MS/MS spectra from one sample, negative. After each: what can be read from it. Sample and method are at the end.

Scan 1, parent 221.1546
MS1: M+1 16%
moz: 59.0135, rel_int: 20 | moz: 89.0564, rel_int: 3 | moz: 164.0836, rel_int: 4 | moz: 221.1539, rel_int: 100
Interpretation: Likely formula C14H22O2 ([M-H]-, ion C14H21O2-). Estimated probability 0.90. RT = 273 s Energy setting: 35.
Peaks:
59.0135 = C2H3O2-
164.0836 = C10H12O2-•
221.1539 = C14H21O2- precursor

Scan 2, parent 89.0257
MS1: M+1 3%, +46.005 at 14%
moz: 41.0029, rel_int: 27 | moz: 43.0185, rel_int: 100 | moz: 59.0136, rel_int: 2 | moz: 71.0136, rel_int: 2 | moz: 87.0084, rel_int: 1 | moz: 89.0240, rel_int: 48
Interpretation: Ion formula C3H5O3-; adduct and structure open. Estimated probability 0.92. RT = 285 s Energy setting: 35.
Peaks:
41.0029 = C2HO- (loss of CH4O2)
43.0185 = C2H3O- (loss of CH2O2)
89.0240 = C3H5O3- precursor

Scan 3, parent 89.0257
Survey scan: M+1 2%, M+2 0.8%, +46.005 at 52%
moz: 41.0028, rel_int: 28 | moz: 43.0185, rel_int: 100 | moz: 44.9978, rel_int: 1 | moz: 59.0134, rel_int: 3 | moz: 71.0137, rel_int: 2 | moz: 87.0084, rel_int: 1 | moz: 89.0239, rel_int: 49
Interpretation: Ion formula C3H5O3-; adduct and structure open. Estimated probability 0.92. RT = 275 s Energy setting: 35.
Peaks:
41.0028 = C2HO- (loss of CH4O2)
43.0185 = C2H3O- (loss of CH2O2)
89.0239 = C3H5O3- precursor

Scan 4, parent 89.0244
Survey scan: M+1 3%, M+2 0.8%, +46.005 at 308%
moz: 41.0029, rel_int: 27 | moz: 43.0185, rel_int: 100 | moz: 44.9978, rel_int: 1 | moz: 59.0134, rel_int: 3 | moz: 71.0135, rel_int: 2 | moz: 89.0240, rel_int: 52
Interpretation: Ion formula C3H5O3-; adduct and structure open. Estimated probability 1.00. RT = 271 s Energy setting: 35.
Peaks:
41.0029 = C2HO- (loss of CH4O2)
43.0185 = C2H3O- (loss of CH2O2)
89.0240 = C3H5O3- precursor

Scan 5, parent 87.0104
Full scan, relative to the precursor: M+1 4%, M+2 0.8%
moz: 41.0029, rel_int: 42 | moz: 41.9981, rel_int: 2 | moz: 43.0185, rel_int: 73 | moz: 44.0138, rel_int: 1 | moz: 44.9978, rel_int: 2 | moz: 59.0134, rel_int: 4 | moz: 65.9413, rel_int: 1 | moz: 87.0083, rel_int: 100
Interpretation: Ion formula C3H3O3-; adduct and structure open. Estimated probability 0.92. RT = 282 s Energy setting: 35.
Peaks:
41.0029 = C2HO- (loss of CH2O2)
43.0185 = C2H3O- (loss of CO2)
59.0134 = C2H3O2- (loss of CO)
87.0083 = C3H3O3- precursor

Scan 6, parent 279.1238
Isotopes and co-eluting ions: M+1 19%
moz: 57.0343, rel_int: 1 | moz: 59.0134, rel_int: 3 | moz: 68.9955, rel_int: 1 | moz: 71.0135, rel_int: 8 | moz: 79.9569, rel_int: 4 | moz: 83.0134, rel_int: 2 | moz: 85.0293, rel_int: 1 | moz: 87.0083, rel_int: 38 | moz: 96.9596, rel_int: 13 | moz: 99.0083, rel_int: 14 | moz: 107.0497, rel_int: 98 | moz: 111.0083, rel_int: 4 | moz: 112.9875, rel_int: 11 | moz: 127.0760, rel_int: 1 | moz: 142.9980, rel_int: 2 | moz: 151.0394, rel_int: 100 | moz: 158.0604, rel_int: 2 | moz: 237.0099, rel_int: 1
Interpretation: Likely formula C15H20O5 ([M-H]-, ion C15H19O5-). Likely class: Benzene and substituted derivatives. Estimated probability 0.95. RT = 281 s Energy setting: 35.
Structure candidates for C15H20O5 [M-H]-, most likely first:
3-(4-carboxy-4-methylpentoxy)-4-methylbenzoic acid, Cc1ccc(C(=O)O)cc1OCCCC(C)(C)C(=O)O 0.28
something else 0.72
Peaks:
71.0135 = C3H3O2-
87.0083 = C3H3O3-
99.0083 = C4H3O3-
107.0497 = C7H7O-
112.9875 = C4HO4-
151.0394 = C8H7O3-

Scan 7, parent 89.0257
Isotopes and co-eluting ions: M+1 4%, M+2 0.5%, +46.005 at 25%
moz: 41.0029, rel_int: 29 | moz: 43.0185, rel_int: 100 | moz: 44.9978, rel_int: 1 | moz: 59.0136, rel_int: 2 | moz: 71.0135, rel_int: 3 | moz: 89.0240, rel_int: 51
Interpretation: Ion formula C3H5O3-; adduct and structure open. Estimated probability 0.92. RT = 280 s Energy setting: 35.
Peaks:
41.0029 = C2HO- (loss of CH4O2)
43.0185 = C2H3O- (loss of CH2O2)
89.0240 = C3H5O3- precursor

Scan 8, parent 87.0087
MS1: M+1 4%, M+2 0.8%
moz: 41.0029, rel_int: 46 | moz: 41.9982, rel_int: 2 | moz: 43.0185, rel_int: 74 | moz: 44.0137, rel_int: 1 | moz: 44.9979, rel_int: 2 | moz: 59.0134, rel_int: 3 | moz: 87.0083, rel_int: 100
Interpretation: Ion formula C3H3O3-; adduct and structure open. Estimated probability 1.00. RT = 274 s Energy setting: 35.
Peaks:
41.0029 = C2HO- (loss of CH2O2)
43.0185 = C2H3O- (loss of CO2)
59.0134 = C2H3O2- (loss of CO)
87.0083 = C3H3O3- precursor

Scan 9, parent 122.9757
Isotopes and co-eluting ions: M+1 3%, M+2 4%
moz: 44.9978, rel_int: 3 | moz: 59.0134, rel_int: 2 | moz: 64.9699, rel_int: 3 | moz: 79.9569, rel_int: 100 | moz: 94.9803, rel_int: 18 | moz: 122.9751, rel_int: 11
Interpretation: Likely formula C2H4O4S ([M-H]-, ion C2H3O4S-). Likely class: Organic sulfonic acids and derivatives. Estimated probability 1.00. RT = 281 s Energy setting: 35.
Structure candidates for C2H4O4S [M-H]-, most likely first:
Sulfoacetaldehyde, O=CCS(=O)(=O)O 0.48
oxirane-2-sulfonic acid, O=S(=O)(O)C1CO1 0.04
something else 0.48
Peaks:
94.9803 = CH3O3S- (loss of CO)
122.9751 = C2H3O4S- precursor

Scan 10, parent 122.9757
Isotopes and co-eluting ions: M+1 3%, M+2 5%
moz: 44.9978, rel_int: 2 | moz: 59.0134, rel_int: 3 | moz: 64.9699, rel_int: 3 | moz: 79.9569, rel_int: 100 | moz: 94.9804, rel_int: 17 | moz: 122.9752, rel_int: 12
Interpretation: Likely formula C2H4O4S ([M-H]-, ion C2H3O4S-). Likely class: Organic sulfonic acids and derivatives. Estimated probability 1.00. RT = 271 s Energy setting: 35.
Structure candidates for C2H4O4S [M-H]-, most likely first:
Sulfoacetaldehyde, O=CCS(=O)(=O)O 0.48
oxirane-2-sulfonic acid, O=S(=O)(O)C1CO1 0.04
something else 0.48
Peaks:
94.9804 = CH3O3S- (loss of CO)
122.9752 = C2H3O4S- precursor

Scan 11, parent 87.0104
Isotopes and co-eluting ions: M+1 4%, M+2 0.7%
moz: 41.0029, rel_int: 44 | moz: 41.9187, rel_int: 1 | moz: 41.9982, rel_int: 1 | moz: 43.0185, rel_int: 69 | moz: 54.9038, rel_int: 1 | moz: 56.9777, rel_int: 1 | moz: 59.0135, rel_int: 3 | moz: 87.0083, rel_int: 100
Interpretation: Ion formula C3H3O3-; adduct and structure open. Estimated probability 0.92. RT = 272 s Energy setting: 35.
Peaks:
41.0029 = C2HO- (loss of CH2O2)
43.0185 = C2H3O- (loss of CO2)
59.0135 = C2H3O2- (loss of CO)
87.0083 = C3H3O3- precursor

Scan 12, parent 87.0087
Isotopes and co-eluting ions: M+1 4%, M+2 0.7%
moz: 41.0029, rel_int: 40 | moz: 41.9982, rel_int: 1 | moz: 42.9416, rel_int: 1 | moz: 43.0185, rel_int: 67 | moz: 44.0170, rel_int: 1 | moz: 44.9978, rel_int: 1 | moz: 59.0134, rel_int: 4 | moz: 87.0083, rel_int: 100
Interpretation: Ion formula C3H3O3-; adduct and structure open. Estimated probability 1.00. RT = 279 s Energy setting: 35.
Peaks:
41.0029 = C2HO- (loss of CH2O2)
43.0185 = C2H3O- (loss of CO2)
59.0134 = C2H3O2- (loss of CO)
87.0083 = C3H3O3- precursor

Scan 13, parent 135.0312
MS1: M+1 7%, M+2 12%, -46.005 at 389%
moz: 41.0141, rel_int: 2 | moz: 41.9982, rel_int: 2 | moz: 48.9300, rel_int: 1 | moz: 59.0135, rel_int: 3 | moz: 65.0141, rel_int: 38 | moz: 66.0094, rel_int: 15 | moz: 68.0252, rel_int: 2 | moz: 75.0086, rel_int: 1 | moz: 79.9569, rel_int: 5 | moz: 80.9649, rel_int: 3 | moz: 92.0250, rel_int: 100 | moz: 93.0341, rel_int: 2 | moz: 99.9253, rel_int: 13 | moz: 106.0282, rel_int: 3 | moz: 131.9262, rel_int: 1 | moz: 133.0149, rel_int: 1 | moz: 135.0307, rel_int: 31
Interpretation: Ion formula C5H3N4O-; adduct and structure open. Likely class: Imidazopyrimidines. Estimated probability 1.00. RT = 279 s Energy setting: 35.
Peaks:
65.0141 = C3HN2- (loss of C2H2N2O)
92.0250 = C4H2N3- (loss of HNCO)
135.0307 = C5H3N4O- precursor

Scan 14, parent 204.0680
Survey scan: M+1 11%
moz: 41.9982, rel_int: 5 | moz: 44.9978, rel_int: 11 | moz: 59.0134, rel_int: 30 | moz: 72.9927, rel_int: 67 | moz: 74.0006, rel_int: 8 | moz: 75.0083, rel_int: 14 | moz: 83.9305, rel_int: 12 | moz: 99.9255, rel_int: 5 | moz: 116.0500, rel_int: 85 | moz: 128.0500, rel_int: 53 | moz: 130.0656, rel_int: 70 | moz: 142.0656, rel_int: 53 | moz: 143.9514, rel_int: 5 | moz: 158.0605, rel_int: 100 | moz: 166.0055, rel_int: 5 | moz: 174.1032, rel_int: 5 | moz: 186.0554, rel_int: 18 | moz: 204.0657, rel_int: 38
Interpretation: Ion formula C11H10NO3-; adduct and structure open. Likely class: Indoles and derivatives. Estimated probability 0.92. RT = 284 s Energy setting: 35.
Peaks:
41.9982 = CNO-
44.9978 = CHO2-
59.0134 = C2H3O2-
72.9927 = C2HO3-
75.0083 = C2H3O3-
116.0500 = C8H6N- (loss of C3H4O3)
128.0500 = C9H6N- (loss of C2H4O3)
130.0656 = C9H8N- (loss of C2H2O3)
142.0656 = C10H8N- (loss of CH2O3)
158.0605 = C10H8NO- (loss of CH2O2)
186.0554 = C11H8NO2- (loss of H2O)
204.0657 = C11H10NO3- precursor

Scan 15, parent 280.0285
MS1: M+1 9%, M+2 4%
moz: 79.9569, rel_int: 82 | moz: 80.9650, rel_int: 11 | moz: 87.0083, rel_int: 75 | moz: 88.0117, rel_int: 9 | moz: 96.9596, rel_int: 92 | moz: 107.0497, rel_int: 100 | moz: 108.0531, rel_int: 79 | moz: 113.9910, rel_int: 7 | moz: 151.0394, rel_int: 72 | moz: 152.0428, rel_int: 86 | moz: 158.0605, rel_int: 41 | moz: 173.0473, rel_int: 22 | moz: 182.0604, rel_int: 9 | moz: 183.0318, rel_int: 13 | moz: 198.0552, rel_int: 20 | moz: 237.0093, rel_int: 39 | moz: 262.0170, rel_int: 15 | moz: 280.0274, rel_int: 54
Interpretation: Likely formula C12H11NO5S ([M-H]-, ion C12H10NO5S-). Likely class: Naphthalenes. Estimated probability 0.98. RT = 277 s Energy setting: 35.
Peaks:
80.9650 = HO3S-
87.0083 = C3H3O3-
96.9596 = HO4S-
107.0497 = C7H7O-
151.0394 = C8H7O3-
158.0605 = C10H8NO-
173.0473 = C10H7NO2-•
182.0604 = C12H8NO- (loss of H2O4S)
198.0552 = C12H8NO2- (loss of H2O3S)
237.0093 = C10H7NO4S-•
262.0170 = C12H8NO4S- (loss of H2O)
280.0274 = C12H10NO5S- precursor

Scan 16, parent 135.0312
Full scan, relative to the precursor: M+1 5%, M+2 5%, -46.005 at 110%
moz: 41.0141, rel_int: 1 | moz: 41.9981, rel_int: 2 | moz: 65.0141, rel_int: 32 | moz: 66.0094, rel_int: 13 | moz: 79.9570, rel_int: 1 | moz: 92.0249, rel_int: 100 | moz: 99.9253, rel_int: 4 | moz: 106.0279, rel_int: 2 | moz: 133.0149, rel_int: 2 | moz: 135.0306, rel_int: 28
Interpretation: Ion formula C5H3N4O-; adduct and structure open. Likely class: Imidazopyrimidines. Estimated probability 1.00. RT = 274 s Energy setting: 35.
Peaks:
65.0141 = C3HN2- (loss of C2H2N2O)
92.0249 = C4H2N3- (loss of HNCO)
135.0306 = C5H3N4O- precursor

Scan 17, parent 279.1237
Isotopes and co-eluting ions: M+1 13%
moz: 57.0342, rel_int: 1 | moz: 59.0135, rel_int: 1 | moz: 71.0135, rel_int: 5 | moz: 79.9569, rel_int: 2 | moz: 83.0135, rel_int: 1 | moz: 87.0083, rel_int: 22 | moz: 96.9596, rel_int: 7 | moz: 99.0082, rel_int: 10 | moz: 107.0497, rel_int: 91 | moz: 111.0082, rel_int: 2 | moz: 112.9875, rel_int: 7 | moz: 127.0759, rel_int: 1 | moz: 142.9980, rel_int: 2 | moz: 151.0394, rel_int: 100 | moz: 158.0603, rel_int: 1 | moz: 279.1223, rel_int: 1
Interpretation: Likely formula C15H20O5 ([M-H]-, ion C15H19O5-). Likely class: Benzene and substituted derivatives. Estimated probability 0.97. RT = 276 s Energy setting: 35.
Structure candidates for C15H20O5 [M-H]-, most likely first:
3-(4-carboxy-4-methylpentoxy)-4-methylbenzoic acid, Cc1ccc(C(=O)O)cc1OCCCC(C)(C)C(=O)O 0.28
something else 0.72
Peaks:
71.0135 = C3H3O2-
87.0083 = C3H3O3-
99.0082 = C4H3O3-
107.0497 = C7H7O-
112.9875 = C4HO4-
151.0394 = C8H7O3-
279.1223 = C15H19O5- precursor

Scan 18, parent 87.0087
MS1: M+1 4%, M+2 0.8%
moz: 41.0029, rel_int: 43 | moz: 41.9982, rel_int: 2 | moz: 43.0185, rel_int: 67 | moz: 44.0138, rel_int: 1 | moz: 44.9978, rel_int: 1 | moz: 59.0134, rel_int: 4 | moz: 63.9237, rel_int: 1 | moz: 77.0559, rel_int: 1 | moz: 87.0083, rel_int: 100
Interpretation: Ion formula C3H3O3-; adduct and structure open. Estimated probability 1.00. RT = 269 s Energy setting: 35.
Peaks:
41.0029 = C2HO- (loss of CH2O2)
43.0185 = C2H3O- (loss of CO2)
59.0134 = C2H3O2- (loss of CO)
87.0083 = C3H3O3- precursor

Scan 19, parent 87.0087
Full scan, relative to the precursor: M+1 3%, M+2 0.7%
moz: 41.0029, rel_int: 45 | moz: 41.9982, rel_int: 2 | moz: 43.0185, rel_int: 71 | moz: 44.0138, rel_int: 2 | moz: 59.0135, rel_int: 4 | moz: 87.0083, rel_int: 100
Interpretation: Ion formula C3H3O3-; adduct and structure open. Estimated probability 1.00. RT = 283 s Energy setting: 35.
Peaks:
41.0029 = C2HO- (loss of CH2O2)
43.0185 = C2H3O- (loss of CO2)
59.0135 = C2H3O2- (loss of CO)
87.0083 = C3H3O3- precursor

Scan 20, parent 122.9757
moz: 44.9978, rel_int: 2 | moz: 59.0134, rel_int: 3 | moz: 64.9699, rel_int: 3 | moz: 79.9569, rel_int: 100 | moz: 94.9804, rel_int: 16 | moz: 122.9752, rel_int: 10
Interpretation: Likely formula C2H4O4S ([M-H]-, ion C2H3O4S-). Likely class: Organic sulfonic acids and derivatives. Estimated probability 1.00. RT = 276 s Energy setting: 35.
Structure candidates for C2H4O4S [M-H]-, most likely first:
Sulfoacetaldehyde, O=CCS(=O)(=O)O 0.48
oxirane-2-sulfonic acid, O=S(=O)(O)C1CO1 0.04
something else 0.48
Peaks:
94.9804 = CH3O3S- (loss of CO)
122.9752 = C2H3O4S- precursor

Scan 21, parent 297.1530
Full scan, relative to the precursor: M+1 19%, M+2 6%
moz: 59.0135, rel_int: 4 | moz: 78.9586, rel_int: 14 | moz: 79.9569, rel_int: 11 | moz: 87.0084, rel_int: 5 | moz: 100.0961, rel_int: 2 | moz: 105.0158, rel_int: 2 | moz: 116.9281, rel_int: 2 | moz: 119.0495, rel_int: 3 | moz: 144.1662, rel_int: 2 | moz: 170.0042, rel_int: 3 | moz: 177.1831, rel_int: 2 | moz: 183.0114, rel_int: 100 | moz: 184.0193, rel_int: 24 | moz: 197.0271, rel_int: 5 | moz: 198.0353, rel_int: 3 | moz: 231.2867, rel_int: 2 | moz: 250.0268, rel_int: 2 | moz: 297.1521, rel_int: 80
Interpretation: Likely formula C16H26O3S ([M-H]-, ion C16H25O3S-). Likely class: Benzene and substituted derivatives. Estimated probability 0.97. RT = 280 s Energy setting: 35.
Structure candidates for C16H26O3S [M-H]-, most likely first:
4-decan-3-ylbenzenesulfonic acid, CCCCCCCC(CC)c1ccc(S(=O)(=O)O)cc1 0.11
4-decan-2-ylbenzenesulfonic acid, CCCCCCCCC(C)c1ccc(S(=O)(=O)O)cc1 0.07
4-decylbenzenesulfonic acid, CCCCCCCCCCc1ccc(S(=O)(=O)O)cc1 0.05
4-decan-5-ylbenzenesulfonic acid, CCCCCC(CCCC)c1ccc(S(=O)(=O)O)cc1 0.04
C10-LAS, CCCCCCC(CCC)c1ccc(S(=O)(=O)O)cc1 0.04
something else 0.69
Peaks:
59.0135 = C2H3O2-
87.0084 = C3H3O3-
183.0114 = C8H7O3S-
184.0193 = C8H8O3S-•
197.0271 = C9H9O3S-
297.1521 = C16H25O3S- precursor

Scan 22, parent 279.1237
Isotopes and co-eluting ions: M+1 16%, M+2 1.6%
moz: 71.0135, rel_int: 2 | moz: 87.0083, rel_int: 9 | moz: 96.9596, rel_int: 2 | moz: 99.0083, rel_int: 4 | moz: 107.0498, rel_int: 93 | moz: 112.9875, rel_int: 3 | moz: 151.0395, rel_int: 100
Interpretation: Likely formula C15H20O5 ([M-H]-, ion C15H19O5-). Likely class: Benzene and substituted derivatives. Estimated probability 0.99. RT = 270 s Energy setting: 35.
Structure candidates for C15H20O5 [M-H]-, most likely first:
3-(4-carboxy-4-methylpentoxy)-4-methylbenzoic acid, Cc1ccc(C(=O)O)cc1OCCCC(C)(C)C(=O)O 0.28
something else 0.72
Peaks:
87.0083 = C3H3O3-
107.0498 = C7H7O-
151.0395 = C8H7O3-

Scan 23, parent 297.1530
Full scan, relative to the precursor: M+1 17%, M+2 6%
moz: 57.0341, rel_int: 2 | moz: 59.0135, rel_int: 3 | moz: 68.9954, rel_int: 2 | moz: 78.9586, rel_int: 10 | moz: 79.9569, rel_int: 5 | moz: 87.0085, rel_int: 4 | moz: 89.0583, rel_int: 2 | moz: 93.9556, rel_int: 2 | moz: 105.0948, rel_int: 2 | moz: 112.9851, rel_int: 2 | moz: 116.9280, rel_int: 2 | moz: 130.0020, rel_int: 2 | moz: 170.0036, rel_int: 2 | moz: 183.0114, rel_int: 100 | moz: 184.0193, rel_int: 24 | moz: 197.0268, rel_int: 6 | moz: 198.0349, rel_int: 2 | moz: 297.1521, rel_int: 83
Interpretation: Likely formula C16H26O3S ([M-H]-, ion C16H25O3S-). Likely class: Benzene and substituted derivatives. Estimated probability 0.98. RT = 270 s Energy setting: 35.
Structure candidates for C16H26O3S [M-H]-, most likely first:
4-decan-3-ylbenzenesulfonic acid, CCCCCCCC(CC)c1ccc(S(=O)(=O)O)cc1 0.12
4-decan-2-ylbenzenesulfonic acid, CCCCCCCCC(C)c1ccc(S(=O)(=O)O)cc1 0.07
4-decylbenzenesulfonic acid, CCCCCCCCCCc1ccc(S(=O)(=O)O)cc1 0.05
4-decan-5-ylbenzenesulfonic acid, CCCCCC(CCCC)c1ccc(S(=O)(=O)O)cc1 0.04
C10-LAS, CCCCCCC(CCC)c1ccc(S(=O)(=O)O)cc1 0.04
something else 0.68
Peaks:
183.0114 = C8H7O3S-
184.0193 = C8H8O3S-•
197.0268 = C9H9O3S-
297.1521 = C16H25O3S- precursor

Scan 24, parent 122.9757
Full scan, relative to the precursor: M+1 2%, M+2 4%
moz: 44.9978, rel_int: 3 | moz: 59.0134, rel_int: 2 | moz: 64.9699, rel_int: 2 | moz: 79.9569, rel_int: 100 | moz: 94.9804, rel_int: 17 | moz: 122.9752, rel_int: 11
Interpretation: Likely formula C2H4O4S ([M-H]-, ion C2H3O4S-). Likely class: Organic sulfonic acids and derivatives. Estimated probability 1.00. RT = 285 s Energy setting: 35.
Structure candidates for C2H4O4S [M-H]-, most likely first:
Sulfoacetaldehyde, O=CCS(=O)(=O)O 0.48
oxirane-2-sulfonic acid, O=S(=O)(O)C1CO1 0.04
something else 0.48
Peaks:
94.9804 = CH3O3S- (loss of CO)
122.9752 = C2H3O4S- precursor

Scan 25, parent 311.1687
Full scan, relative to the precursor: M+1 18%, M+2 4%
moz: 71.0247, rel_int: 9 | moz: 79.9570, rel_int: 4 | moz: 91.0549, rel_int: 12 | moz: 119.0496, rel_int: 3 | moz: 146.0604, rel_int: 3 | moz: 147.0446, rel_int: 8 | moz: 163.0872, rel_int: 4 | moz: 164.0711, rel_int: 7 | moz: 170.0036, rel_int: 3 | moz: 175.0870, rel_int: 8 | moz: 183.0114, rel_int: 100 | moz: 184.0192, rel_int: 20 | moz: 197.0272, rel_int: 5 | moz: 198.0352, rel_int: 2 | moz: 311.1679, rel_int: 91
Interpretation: Likely formula C17H28O3S ([M-H]-, ion C17H27O3S-). Likely class: Benzene and substituted derivatives. Estimated probability 1.00. RT = 283 s Energy setting: 35.
Structure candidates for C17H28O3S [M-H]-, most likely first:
4-undecan-6-ylbenzenesulfonic acid, CCCCCC(CCCCC)c1ccc(S(=O)(=O)O)cc1 0.04
4-undecan-2-ylbenzenesulfonic acid, CCCCCCCCCC(C)c1ccc(S(=O)(=O)O)cc1 0.04
4-undecan-3-ylbenzenesulfonic acid, CCCCCCCCC(CC)c1ccc(S(=O)(=O)O)cc1 0.03
C11-LAS, CCCCCCC(CCCC)c1ccc(S(=O)(=O)O)cc1 0.03
something else 0.86
Peaks:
91.0549 = C7H7-
147.0446 = C9H7O2-
183.0114 = C8H7O3S-
184.0192 = C8H8O3S-•
197.0272 = C9H9O3S-
311.1679 = C17H27O3S- precursor

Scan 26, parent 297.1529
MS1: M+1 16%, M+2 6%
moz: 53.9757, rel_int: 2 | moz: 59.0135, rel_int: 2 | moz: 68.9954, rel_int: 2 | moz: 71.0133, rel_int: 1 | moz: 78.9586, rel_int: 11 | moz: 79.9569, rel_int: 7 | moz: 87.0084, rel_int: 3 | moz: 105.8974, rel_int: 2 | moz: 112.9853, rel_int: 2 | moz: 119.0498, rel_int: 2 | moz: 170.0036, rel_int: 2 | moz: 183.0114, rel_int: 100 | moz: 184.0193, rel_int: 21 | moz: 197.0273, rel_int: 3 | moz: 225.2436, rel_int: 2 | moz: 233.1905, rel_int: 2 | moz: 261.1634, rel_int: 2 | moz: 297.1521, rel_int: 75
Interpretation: Likely formula C16H26O3S ([M-H]-, ion C16H25O3S-). Likely class: Benzene and substituted derivatives. Estimated probability 0.97. RT = 275 s Energy setting: 35.
Structure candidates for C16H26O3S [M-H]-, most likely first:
4-decan-3-ylbenzenesulfonic acid, CCCCCCCC(CC)c1ccc(S(=O)(=O)O)cc1 0.12
4-decan-2-ylbenzenesulfonic acid, CCCCCCCCC(C)c1ccc(S(=O)(=O)O)cc1 0.07
4-decylbenzenesulfonic acid, CCCCCCCCCCc1ccc(S(=O)(=O)O)cc1 0.05
4-decan-5-ylbenzenesulfonic acid, CCCCCC(CCCC)c1ccc(S(=O)(=O)O)cc1 0.04
C10-LAS, CCCCCCC(CCC)c1ccc(S(=O)(=O)O)cc1 0.04
something else 0.68
Peaks:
183.0114 = C8H7O3S-
184.0193 = C8H8O3S-•
297.1521 = C16H25O3S- precursor

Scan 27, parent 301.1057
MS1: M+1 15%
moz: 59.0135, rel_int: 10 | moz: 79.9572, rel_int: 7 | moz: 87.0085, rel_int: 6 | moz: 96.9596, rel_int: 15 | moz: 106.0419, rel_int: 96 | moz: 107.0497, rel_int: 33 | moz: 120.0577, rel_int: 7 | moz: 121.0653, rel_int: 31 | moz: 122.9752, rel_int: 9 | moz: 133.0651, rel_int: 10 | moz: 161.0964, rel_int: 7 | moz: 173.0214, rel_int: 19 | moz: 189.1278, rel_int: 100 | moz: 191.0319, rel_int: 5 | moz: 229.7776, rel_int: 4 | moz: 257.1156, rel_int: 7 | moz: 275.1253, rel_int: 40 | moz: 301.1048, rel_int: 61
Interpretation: Likely formula C15H20O5 ([M+Na-2H]-, ion C15H18NaO5-). Likely class: Benzene and substituted derivatives. Another ion of the same compound would help confirm this. Estimated probability 0.92. RT = 270 s Energy setting: 35.
Peaks:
59.0135 = C2H3O2-
87.0085 = C3H3O3-
106.0419 = C7H6O-•
107.0497 = C7H7O-
121.0653 = C8H9O-
133.0651 = C9H9O-
161.0964 = C11H13O-
173.0214 = C8H6NaO3-
189.1278 = C13H17O-
191.0319 = C8H8NaO4-
257.1156 = C14H18NaO3- (loss of CO2)
301.1048 = C15H18NaO5- precursor

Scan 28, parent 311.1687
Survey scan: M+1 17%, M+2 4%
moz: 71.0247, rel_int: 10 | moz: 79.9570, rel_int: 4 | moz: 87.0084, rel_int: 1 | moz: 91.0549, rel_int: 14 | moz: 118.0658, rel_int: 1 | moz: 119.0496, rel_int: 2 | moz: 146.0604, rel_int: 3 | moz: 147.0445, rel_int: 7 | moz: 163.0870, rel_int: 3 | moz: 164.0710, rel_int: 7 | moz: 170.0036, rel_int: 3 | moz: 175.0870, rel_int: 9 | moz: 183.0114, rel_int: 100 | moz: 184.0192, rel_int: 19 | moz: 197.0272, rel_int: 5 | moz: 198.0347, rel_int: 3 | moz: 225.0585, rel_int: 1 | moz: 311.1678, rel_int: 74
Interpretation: Likely formula C17H28O3S ([M-H]-, ion C17H27O3S-). Likely class: Benzene and substituted derivatives. Estimated probability 1.00. RT = 274 s Energy setting: 35.
Structure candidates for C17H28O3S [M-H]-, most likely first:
4-undecan-6-ylbenzenesulfonic acid, CCCCCC(CCCCC)c1ccc(S(=O)(=O)O)cc1 0.04
4-undecan-2-ylbenzenesulfonic acid, CCCCCCCCCC(C)c1ccc(S(=O)(=O)O)cc1 0.04
4-undecan-3-ylbenzenesulfonic acid, CCCCCCCCC(CC)c1ccc(S(=O)(=O)O)cc1 0.03
C11-LAS, CCCCCCC(CCCC)c1ccc(S(=O)(=O)O)cc1 0.03
something else 0.86
Peaks:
91.0549 = C7H7-
147.0445 = C9H7O2-
183.0114 = C8H7O3S-
184.0192 = C8H8O3S-•
197.0272 = C9H9O3S-
311.1678 = C17H27O3S- precursor

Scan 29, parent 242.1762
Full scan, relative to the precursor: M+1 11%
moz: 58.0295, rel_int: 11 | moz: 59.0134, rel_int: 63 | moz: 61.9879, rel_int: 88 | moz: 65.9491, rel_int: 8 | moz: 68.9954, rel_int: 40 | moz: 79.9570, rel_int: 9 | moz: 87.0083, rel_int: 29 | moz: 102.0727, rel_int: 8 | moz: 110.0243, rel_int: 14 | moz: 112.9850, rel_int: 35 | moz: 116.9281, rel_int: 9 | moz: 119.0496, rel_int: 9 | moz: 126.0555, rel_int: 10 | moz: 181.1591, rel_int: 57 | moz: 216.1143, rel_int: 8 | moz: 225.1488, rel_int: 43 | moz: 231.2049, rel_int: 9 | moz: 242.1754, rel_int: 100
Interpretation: Ion formula C13H24NO3-; adduct and structure open. Estimated probability 0.97. RT = 280 s Energy setting: 35.
Peaks:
58.0295 = C2H4NO-
59.0134 = C2H3O2-
87.0083 = C3H3O3-
110.0243 = C5H4NO2-
119.0496 = C8H7O-
126.0555 = C6H8NO2-
181.1591 = C12H21O- (loss of CH3NO2)
225.1488 = C13H21O3- (loss of NH3)
242.1754 = C13H24NO3- precursor

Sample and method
Organism: Homo sapiens
MS platform: Thermo Orbitrap Fusion Lumos Tribrid
Sample metadata: treatment: CD19 CAR T cell therapy; clinical group: leukemia, long-term responder to CD19 CAR T therapy; time: day 28 after CAR T infusion; material: bone marrow serum; method: HILIC negative; sample source: Bone marrow serum
Study: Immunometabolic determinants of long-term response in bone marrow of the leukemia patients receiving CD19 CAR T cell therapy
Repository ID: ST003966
